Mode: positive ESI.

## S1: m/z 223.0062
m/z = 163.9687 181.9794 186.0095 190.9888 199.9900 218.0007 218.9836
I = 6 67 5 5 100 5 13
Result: No annotation. Elutes at 17 s.

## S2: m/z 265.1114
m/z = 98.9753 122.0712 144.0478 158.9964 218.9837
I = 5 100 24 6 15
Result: Composition C12H17N4OS+; not identified further. Class: Diazines. Elutes at 18 s.
Annotated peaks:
  122.0712 = C6H8N3+ (C6H9NOS lost)
  144.0478 = C6H10NOS+ (C6H7N3 lost)

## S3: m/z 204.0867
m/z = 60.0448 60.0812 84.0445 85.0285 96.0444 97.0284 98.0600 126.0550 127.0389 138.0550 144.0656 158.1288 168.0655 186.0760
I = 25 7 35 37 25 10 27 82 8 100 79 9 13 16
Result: Composition C8H14NO5+; not identified further. Class: Organooxygen compounds. Possibly formed in the source. Elutes at 20 s.
Annotated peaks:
  60.0448 = C2H6NO+ (C6H8O4 lost)
  60.0812 = C3H10N+ (C5H4O5 lost)
  84.0445 = C4H6NO+ (C4H8O4 lost)
  85.0285 = C4H5O2+ (C4H9NO3 lost)
  96.0444 = C5H6NO+ (C3H8O4 lost)
  97.0284 = C5H5O2+ (C3H9NO3 lost)
  98.0600 = C5H8NO+ (C3H6O4 lost)
  126.0550 = C6H8NO2+ (C2H6O3 lost)
  127.0389 = C6H7O3+ (C2H7NO2 lost)
  138.0550 = C7H8NO2+ (CH6O3 lost)
  144.0656 = C6H10NO3+ (C2H4O2 lost)
  168.0655 = C8H10NO3+ (2 H2O lost)
  186.0760 = C8H12NO4+ (H2O lost)

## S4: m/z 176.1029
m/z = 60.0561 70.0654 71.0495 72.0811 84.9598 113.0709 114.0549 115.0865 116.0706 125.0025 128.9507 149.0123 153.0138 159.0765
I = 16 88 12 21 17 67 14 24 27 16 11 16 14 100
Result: C6H13N3O3, [M+H]+: Citrulline or an isomer (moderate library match). NC(=O)NCCCC(N)C(=O)O. Compound class: Organic acids and derivatives / Carboxylic acids and derivatives. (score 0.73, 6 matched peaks). Elutes at 20 s.
Annotated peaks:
  70.0654 = C4H8N+ (C2H6N2O3 lost)
  113.0709 = C5H9N2O+ (CH5NO2 lost)
  114.0549 = C5H8NO2+ (CH6N2O lost)
  115.0865 = C5H11N2O+ (CH3NO2 lost)
  116.0706 = C5H10NO2+ (CH4N2O lost)
  159.0765 = C6H11N2O3+ (NH3 lost)

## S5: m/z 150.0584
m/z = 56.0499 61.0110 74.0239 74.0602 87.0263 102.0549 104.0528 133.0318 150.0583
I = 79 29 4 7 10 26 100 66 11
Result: Neutral formula C5H11NO2S ([M+H]+); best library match Methionine, SMILES CSCCC(N)C(=O)O. Compound class: Organic acids and derivatives / Carboxylic acids and derivatives. Elutes at 20 s.
Annotated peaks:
  56.0499 = C3H6N+ (C2H6O2S lost)
  61.0110 = C2H5S+ (C3H7NO2 lost)
  74.0239 = C2H4NO2+ (C3H8S lost)
  74.0602 = C3H8NO+ (C2H4OS lost)
  87.0263 = C4H7S+ (CH5NO2 lost)
  102.0549 = C4H8NO2+ (CH4S lost)
  104.0528 = C4H10NS+ (CH2O2 lost)
  133.0318 = C5H9O2S+ (NH3 lost)
  150.0583 = C5H12NO2S+ (precursor)

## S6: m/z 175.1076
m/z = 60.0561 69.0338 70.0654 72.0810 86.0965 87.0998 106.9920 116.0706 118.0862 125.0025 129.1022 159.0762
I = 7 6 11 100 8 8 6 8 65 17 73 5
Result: [M+H]+, C7H14N2O3, CC(C)C(NC(=O)CN)C(=O)O, Gly-Val [level 2]. (Organic acids and derivatives > Carboxylic acids and derivatives). Elutes at 23 s.
Annotated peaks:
  70.0654 = C4H8N+ (C3H7NO3 lost)
  72.0810 = C4H10N+ valine immonium
  86.0965 = C5H12N+ (C2H3NO3 lost)
  116.0706 = C5H10NO2+ (piece *NC(C(=O)O)C(C)C)
  118.0862 = C5H12NO2+ (piece *NC(C(=O)O)C(C)C)
  129.1022 = C6H13N2O+ (CH2O2 lost)
  159.0762 = C6H11N2O3+ (CH4 lost)

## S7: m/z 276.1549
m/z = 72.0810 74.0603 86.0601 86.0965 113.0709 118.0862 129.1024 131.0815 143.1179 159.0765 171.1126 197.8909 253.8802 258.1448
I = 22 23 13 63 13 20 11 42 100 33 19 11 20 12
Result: Likely formula C11H21N3O5 ([M+H]+, ion C11H22N3O5+). Class: Polypeptides. Elutes at 26 s.
Annotated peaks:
  72.0810 = C4H10N+
  74.0603 = C3H8NO+
  86.0601 = C4H8NO+ (C7H14N2O4 lost)
  86.0965 = C5H12N+ (C6H10N2O5 lost)
  113.0709 = C5H9N2O+ (C6H13NO4 lost)
  118.0862 = C5H12NO2+ (C6H10N2O3 lost)
  129.1024 = C6H13N2O+ (C5H9NO4 lost)
  131.0815 = C5H11N2O2+ (C6H11NO3 lost)
  143.1179 = C7H15N2O+ (C4H7NO4 lost)
  159.0765 = C6H11N2O3+ (C5H11NO2 lost)
  171.1126 = C8H15N2O2+ (C3H7NO3 lost)
  258.1448 = C11H20N3O4+ (H2O lost)
Structure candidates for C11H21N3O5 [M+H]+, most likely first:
  Gly-Leu-Ser, CC(C)CC(NC(=O)CN)C(=O)NC(CO)C(=O)O, p=0.15
  something else, p=0.85

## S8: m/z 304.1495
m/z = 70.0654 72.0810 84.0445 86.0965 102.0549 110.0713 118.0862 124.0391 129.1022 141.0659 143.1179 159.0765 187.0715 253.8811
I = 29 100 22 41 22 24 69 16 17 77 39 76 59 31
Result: Likely formula C12H21N3O6 ([M+H]+, ion C12H22N3O6+). Elutes at 27 s.
Annotated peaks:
  70.0654 = C4H8N+
  72.0810 = C4H10N+
  84.0445 = C4H6NO+
  86.0965 = C5H12N+
  102.0549 = C4H8NO2+
  110.0713 = C5H8N3+ (C7H14O6 lost)
  118.0862 = C5H12NO2+ (C7H10N2O4 lost)
  124.0391 = C6H6NO2+ (C6H16N2O4 lost)
  129.1022 = C6H13N2O+ (C6H9NO5 lost)
  141.0659 = C6H9N2O2+ (C6H13NO4 lost)
  143.1179 = C7H15N2O+ (C5H7NO5 lost)
  159.0765 = C6H11N2O3+ (C6H11NO3 lost)
  187.0715 = C7H11N2O4+ (C5H11NO2 lost)

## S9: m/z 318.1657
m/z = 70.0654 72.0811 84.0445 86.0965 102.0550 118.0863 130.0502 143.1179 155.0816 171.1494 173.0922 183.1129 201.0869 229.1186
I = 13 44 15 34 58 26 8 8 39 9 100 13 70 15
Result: Likely formula C13H23N3O6 ([M+H]+, ion C13H24N3O6+). Elutes at 28 s.
Annotated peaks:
  70.0654 = C4H8N+
  72.0811 = C4H10N+
  84.0445 = C4H6NO+
  86.0965 = C5H12N+
  102.0550 = C4H8NO2+
  118.0863 = C5H12NO2+
  130.0502 = C5H8NO3+ (C8H16N2O3 lost)
  143.1179 = C7H15N2O+ (C6H9NO5 lost)
  155.0816 = C7H11N2O2+ (C6H13NO4 lost)
  171.1494 = C9H19N2O+ (C4H5NO5 lost)
  173.0922 = C7H13N2O3+ (C6H11NO3 lost)
  183.1129 = C9H15N2O2+ (C4H9NO4 lost)
  201.0869 = C8H13N2O4+ (C5H11NO2 lost)
  229.1186 = C10H17N2O4+ (C3H7NO2 lost)
Structure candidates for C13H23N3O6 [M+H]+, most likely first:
  Ala-Glu-Val, CC(N)C(=O)NC(CCC(=O)O)C(=O)NC(C(=O)O)C(C)C, p=0.32
  something else, p=0.68

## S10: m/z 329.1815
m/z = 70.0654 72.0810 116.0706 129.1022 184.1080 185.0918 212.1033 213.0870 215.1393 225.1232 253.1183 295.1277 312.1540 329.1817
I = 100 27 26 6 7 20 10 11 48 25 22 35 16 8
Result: Likely formula C14H24N4O5 ([M+H]+, ion C14H25N4O5+). Elutes at 29 s.
Annotated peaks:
  70.0654 = C4H8N+
  72.0810 = C4H10N+
  116.0706 = C5H10NO2+
  129.1022 = C6H13N2O+
  184.1080 = C8H14N3O2+ (C6H11NO3 lost)
  185.0918 = C8H13N2O3+ (C6H12N2O2 lost)
  212.1033 = C9H14N3O3+ (C5H11NO2 lost)
  213.0870 = C9H13N2O4+ (C5H12N2O lost)
  215.1393 = C10H19N2O3+ (C4H6N2O2 lost)
  225.1232 = C11H17N2O3+ (C3H8N2O2 lost)
  253.1183 = C12H17N2O4+ (C2H8N2O lost)
  329.1817 = C14H25N4O5+ (precursor)
Structure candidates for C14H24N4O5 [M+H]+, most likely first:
  Asn-Pro-Val, CC(C)C(NC(=O)C1CCCN1C(=O)C(N)CC(N)=O)C(=O)O, p=0.14
  something else, p=0.86

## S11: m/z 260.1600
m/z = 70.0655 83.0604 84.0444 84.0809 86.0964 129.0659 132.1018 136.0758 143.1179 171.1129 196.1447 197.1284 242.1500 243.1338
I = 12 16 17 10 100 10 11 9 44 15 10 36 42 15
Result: Likely formula C11H21N3O4 ([M+H]+, ion C11H22N3O4+). Class: Carboxylic acids and derivatives. Elutes at 31 s.
Annotated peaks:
  70.0655 = C4H8N+ (C7H14N2O4 lost)
  83.0604 = C4H7N2+ (C7H15NO4 lost)
  84.0444 = C4H6NO+ (C7H16N2O3 lost)
  84.0809 = C5H10N+ (C6H12N2O4 lost)
  86.0964 = C5H12N+ (C6H10N2O4 lost)
  129.0659 = C5H9N2O2+ (C6H13NO2 lost)
  132.1018 = C6H14NO2+ (C5H8N2O2 lost)
  136.0758 = C8H10NO+ (C3H12N2O3 lost)
  143.1179 = C7H15N2O+ (C4H7NO3 lost)
  171.1129 = C8H15N2O2+ (C3H7NO2 lost)
  196.1447 = C10H18N3O+ (CH2O2 + H2O lost)
  197.1284 = C10H17N2O2+ (CH5NO2 lost)
  242.1500 = C11H20N3O3+ (H2O lost)
  243.1338 = C11H19N2O4+ (NH3 lost)
Structure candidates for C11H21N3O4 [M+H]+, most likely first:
  Gln-Ile, CCC(C)C(NC(=O)C(N)CCC(N)=O)C(=O)O, p=0.13
  Gln-Leu, CC(C)CC(NC(=O)C(N)CCC(N)=O)C(=O)O, p=0.04
  something else, p=0.83

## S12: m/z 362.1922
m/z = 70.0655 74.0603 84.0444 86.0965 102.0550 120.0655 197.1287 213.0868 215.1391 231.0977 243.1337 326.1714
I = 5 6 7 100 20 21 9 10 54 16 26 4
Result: Likely formula C15H27N3O7 ([M+H]+, ion C15H28N3O7+). Class: Polypeptides. Elutes at 32 s.
Annotated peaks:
  70.0655 = C4H8N+
  74.0603 = C3H8NO+
  84.0444 = C4H6NO+
  86.0965 = C5H12N+
  102.0550 = C4H8NO2+
  120.0655 = C4H10NO3+
  197.1287 = C10H17N2O2+ (C5H11NO5 lost)
  213.0868 = C9H13N2O4+ (C6H15NO3 lost)
  215.1391 = C10H19N2O3+ (C5H9NO4 lost)
  231.0977 = C9H15N2O5+ (C6H13NO2 lost)
  243.1337 = C11H19N2O4+ (C4H9NO3 lost)
  326.1714 = C15H24N3O5+ (2 H2O lost)
Structure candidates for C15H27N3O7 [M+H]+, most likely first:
  Ile-Glu-Thr, CCC(C)C(N)C(=O)NC(CCC(=O)O)C(=O)NC(C(=O)O)C(C)O, p=0.25
  Leu-Glu-Thr, CC(C)CC(N)C(=O)NC(CCC(=O)O)C(=O)NC(C(=O)O)C(C)O, p=0.05
  something else, p=0.70

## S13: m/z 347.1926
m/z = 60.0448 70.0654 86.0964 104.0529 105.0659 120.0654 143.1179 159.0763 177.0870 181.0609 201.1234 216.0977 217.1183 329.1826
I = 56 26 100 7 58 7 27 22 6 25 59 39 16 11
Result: Likely formula C14H26N4O6 ([M+H]+, ion C14H27N4O6+). Elutes at 34 s.
Annotated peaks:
  60.0448 = C2H6NO+
  70.0654 = C4H8N+
  86.0964 = C5H12N+
  105.0659 = C3H9N2O2+
  120.0654 = C4H10NO3+
  143.1179 = C7H15N2O+
  159.0763 = C6H11N2O3+ (C8H16N2O3 lost)
  177.0870 = C6H13N2O4+ (C8H14N2O2 lost)
  181.0609 = C8H9N2O3+ (C6H18N2O3 lost)
  201.1234 = C9H17N2O3+ (C5H10N2O3 lost)
  216.0977 = C8H14N3O4+ (C6H13NO2 lost)
  217.1183 = C9H17N2O4+ (C5H10N2O2 lost)
  329.1826 = C14H25N4O5+ (H2O lost)

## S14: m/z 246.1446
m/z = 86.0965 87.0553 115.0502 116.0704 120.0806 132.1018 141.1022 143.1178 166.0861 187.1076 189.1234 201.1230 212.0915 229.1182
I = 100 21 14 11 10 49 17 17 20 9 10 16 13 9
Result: Composition C10H20N3O4+; not identified further. Class: Carboxylic acids and derivatives. Elutes at 34 s.
Annotated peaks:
  86.0965 = C5H12N+ (C5H8N2O4 lost)
  87.0553 = C3H7N2O+ (C7H13NO3 lost)
  115.0502 = C4H7N2O2+ (C6H13NO2 lost)
  116.0704 = C5H10NO2+ (C5H10N2O2 lost)
  120.0806 = C8H10N+ (C2H10N2O4 lost)
  132.1018 = C6H14NO2+ (C4H6N2O2 lost)
  141.1022 = C7H13N2O+ (C3H7NO3 lost)
  143.1178 = C7H15N2O+ (C3H5NO3 lost)
  166.0861 = C9H12NO2+ (CH8N2O2 lost)
  187.1076 = C8H15N2O3+ (C2H5NO lost)
  189.1234 = C8H17N2O3+ (C2H3NO lost)
  201.1230 = C9H17N2O3+ (CH3NO lost)
  229.1182 = C10H17N2O4+ (NH3 lost)

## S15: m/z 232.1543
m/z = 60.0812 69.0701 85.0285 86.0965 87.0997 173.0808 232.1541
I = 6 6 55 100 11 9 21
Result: acylcarnitine; CAR 4:0; C11H21NO4; [M+H]+. Elutes at 37 s.
Annotated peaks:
  60.0812 = C3H10N+ (C8H12O4 lost)
  69.0701 = C5H9+ (C6H13NO4 lost)
  85.0285 = C4H5O2+ (C7H17NO2 lost)
  86.0965 = C5H12N+ (C6H10O4 lost)
  173.0808 = C8H13O4+ (C3H9N lost)
  232.1541 = C11H22NO4+ (precursor)

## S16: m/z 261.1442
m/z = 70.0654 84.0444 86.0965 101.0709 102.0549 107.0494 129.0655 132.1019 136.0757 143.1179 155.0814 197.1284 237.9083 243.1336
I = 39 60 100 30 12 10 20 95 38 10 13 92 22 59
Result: Likely formula C11H20N2O5 ([M+H]+, ion C11H21N2O5+). Class: Carboxylic acids and derivatives. Elutes at 38 s.
Annotated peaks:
  70.0654 = C4H8N+ (C7H13NO5 lost)
  84.0444 = C4H6NO+ (C7H15NO4 lost)
  86.0965 = C5H12N+ (C6H9NO5 lost)
  101.0709 = C4H9N2O+ (C7H12O4 lost)
  102.0549 = C4H8NO2+ (C7H13NO3 lost)
  107.0494 = C7H7O+ (C4H14N2O4 lost)
  129.0655 = C5H9N2O2+ (C6H12O3 lost)
  132.1019 = C6H14NO2+ (C5H7NO3 lost)
  136.0757 = C8H10NO+ (C3H11NO4 lost)
  143.1179 = C7H15N2O+ (C4H6O4 lost)
  155.0814 = C7H11N2O2+ (C4H10O3 lost)
  197.1284 = C10H17N2O2+ (CH2O2 + H2O lost)
  243.1336 = C11H19N2O4+ (H2O lost)
Structure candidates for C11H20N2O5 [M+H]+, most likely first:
  glutamylisoleucine, CCC(C)C(NC(=O)C(N)CCC(=O)O)C(=O)O, p=0.43
  Glu-Leu, CC(C)CC(NC(=O)C(N)CCC(=O)O)C(=O)O, p=0.03
  gamma-Glu-Ile, CCC(C)C(NC(=O)CCC(N)C(=O)O)C(=O)O, p=0.03
  something else, p=0.51

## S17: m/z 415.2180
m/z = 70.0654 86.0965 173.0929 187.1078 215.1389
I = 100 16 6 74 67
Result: Likely formula C18H30N4O7 ([M+H]+, ion C18H31N4O7+). Elutes at 39 s.
Annotated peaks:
  70.0654 = C4H8N+
  86.0965 = C5H12N+
  173.0929 = C7H13N2O3+
  187.1078 = C8H15N2O3+
  215.1389 = C10H19N2O3+

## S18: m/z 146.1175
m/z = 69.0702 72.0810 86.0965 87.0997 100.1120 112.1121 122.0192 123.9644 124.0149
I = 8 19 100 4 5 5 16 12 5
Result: Composition C7H16NO2+; not identified further. Class: Carboxylic acids and derivatives. Elutes at 41 s.
Annotated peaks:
  69.0702 = C5H9+ (C2H7NO2 lost)
  72.0810 = C4H10N+ (C3H6O2 lost)
  86.0965 = C5H12N+ (C2H4O2 lost)
  100.1120 = C6H14N+ (CH2O2 lost)

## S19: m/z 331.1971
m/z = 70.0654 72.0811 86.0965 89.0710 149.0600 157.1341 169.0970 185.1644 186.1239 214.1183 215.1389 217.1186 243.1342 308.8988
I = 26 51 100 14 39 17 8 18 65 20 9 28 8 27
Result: Likely formula C14H26N4O5 ([M+H]+, ion C14H27N4O5+). Elutes at 42 s.
Annotated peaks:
  70.0654 = C4H8N+
  72.0811 = C4H10N+
  86.0965 = C5H12N+
  89.0710 = C3H9N2O+
  149.0600 = C9H9O2+ (C5H18N4O3 lost)
  157.1341 = C8H17N2O+ (C6H10N2O4 lost)
  169.0970 = C8H13N2O2+ (C6H14N2O3 lost)
  185.1644 = C10H21N2O+ (C4H6N2O4 lost)
  186.1239 = C8H16N3O2+ (C6H11NO3 lost)
  214.1183 = C9H16N3O3+ (C5H11NO2 lost)
  215.1389 = C10H19N2O3+ (C4H8N2O2 lost)
  217.1186 = C9H17N2O4+ (C5H10N2O lost)
  243.1342 = C11H19N2O4+ (C3H8N2O lost)

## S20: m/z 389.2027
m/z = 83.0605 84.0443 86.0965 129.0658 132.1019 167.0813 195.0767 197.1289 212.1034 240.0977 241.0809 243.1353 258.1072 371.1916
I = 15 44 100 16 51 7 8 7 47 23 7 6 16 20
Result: Likely formula C16H28N4O7 ([M+H]+, ion C16H29N4O7+). Class: Carboxylic acids and derivatives. Elutes at 45 s.
Annotated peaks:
  83.0605 = C4H7N2+
  84.0443 = C4H6NO+
  86.0965 = C5H12N+
  129.0658 = C5H9N2O2+
  132.1019 = C6H14NO2+
  167.0813 = C8H11N2O2+
  195.0767 = C9H11N2O3+ (C7H18N2O4 lost)
  197.1289 = C10H17N2O2+ (C6H12N2O5 lost)
  212.1034 = C9H14N3O3+ (C7H15NO4 lost)
  240.0977 = C10H14N3O4+ (C6H15NO3 lost)
  241.0809 = C10H13N2O5+ (C6H16N2O2 lost)
  371.1916 = C16H27N4O6+ (H2O lost)
Structure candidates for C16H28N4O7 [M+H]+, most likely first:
  Gln-Glu-Leu, CC(C)CC(NC(=O)C(CCC(=O)O)NC(=O)C(N)CCC(N)=O)C(=O)O, p=0.34
  Gln-Glu-Ile, CCC(C)C(NC(=O)C(CCC(=O)O)NC(=O)C(N)CCC(N)=O)C(=O)O, p=0.09
  Glu-Gln-Leu, CC(C)CC(NC(=O)C(CCC(N)=O)NC(=O)C(N)CCC(=O)O)C(=O)O, p=0.08
  something else, p=0.49

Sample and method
Organism or sample type: Mus musculus
MS platform: Q Exactive
Preparation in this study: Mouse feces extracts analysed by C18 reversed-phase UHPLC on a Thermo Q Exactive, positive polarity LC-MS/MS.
Medium: high-fat diet
Material: feces
Genotype: Fpr1 knockout
Title: SEED - Fpr1
